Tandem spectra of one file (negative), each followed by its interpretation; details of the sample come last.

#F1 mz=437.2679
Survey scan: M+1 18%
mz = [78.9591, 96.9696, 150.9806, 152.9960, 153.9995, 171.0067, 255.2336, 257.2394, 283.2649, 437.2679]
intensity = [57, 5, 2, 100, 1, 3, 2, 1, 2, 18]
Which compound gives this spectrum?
Marker ions: 152.9960 glycerophosphate minus water, 96.9696 dihydrogen phosphate, 78.9591 metaphosphate. LPA 18:0, C21H43O7P, [M-H]- (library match). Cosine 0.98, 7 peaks. Retention 2.9 min. CE 40.

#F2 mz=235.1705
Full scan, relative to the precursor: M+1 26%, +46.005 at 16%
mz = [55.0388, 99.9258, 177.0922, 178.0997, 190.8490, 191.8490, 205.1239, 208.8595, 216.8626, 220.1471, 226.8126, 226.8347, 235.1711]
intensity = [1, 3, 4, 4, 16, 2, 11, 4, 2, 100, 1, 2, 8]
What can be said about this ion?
C15H23O2-; most likely C15H24O2 as [M-H]-. No structure assigned. Likely class: Phenols. Retention 2.9 min. CE 40.
Possible structures for C15H24O2 [M-H]- (probability): 2,6-di-tert-butyl-4-methoxyphenol, COc1cc(C(C)(C)C)c(O)c(C(C)(C)C)c1 0.31 | 2,5-Di-tert-butyl-4-methoxyphenol, COc1cc(C(C)(C)C)c(O)cc1C(C)(C)C 0.16 | none of these 0.53

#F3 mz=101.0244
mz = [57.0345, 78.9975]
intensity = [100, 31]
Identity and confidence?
The ion is C4H5O3-. Possibly formed in the source. Retention 2.9 min. CE 40.

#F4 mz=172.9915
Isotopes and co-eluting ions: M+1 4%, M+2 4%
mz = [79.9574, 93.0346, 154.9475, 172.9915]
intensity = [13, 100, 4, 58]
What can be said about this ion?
C6H6O4S, seen as [M-H]-; assigned to Phenylsulfate, O=S(=O)(O)Oc1ccccc1. Retention 2.9 min. CE 40.
Possible structures for C6H6O4S [M-H]- (probability): Phenylsulfate, O=S(=O)(O)Oc1ccccc1 0.91 | none of these 0.09

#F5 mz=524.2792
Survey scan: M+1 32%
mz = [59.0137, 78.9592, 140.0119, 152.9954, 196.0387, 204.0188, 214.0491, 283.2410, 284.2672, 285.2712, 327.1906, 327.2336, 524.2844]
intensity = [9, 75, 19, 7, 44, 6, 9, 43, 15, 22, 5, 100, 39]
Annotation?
[M-H]- of LPE 22:6, C27H44NO7P (rule-based lipid annotation). Retention 2.9 min. CE 40.

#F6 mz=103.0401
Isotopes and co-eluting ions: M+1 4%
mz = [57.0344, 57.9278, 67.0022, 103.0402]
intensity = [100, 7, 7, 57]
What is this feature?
The ion is C4H7O3-. Retention 3.0 min. CE 40.

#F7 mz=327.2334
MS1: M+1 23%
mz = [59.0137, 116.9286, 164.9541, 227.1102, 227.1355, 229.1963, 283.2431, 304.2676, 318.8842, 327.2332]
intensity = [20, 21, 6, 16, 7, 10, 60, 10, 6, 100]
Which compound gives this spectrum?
The ion is C22H31O2-. Possibly formed in the source. Retention 3.0 min. CE 40.

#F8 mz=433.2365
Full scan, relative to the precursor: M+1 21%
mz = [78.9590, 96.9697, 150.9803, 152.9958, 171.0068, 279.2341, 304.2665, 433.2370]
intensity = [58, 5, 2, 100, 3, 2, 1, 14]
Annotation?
C21H38O7P-; most likely C21H39O7P as [M-H]-. No structure assigned. Retention 3.0 min. CE 40.

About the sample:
Acquired on: Thermo Q Exactive HF-X Orbitrap
Method: negative ion data-dependent MS/MS
Run type: pooled QC
Run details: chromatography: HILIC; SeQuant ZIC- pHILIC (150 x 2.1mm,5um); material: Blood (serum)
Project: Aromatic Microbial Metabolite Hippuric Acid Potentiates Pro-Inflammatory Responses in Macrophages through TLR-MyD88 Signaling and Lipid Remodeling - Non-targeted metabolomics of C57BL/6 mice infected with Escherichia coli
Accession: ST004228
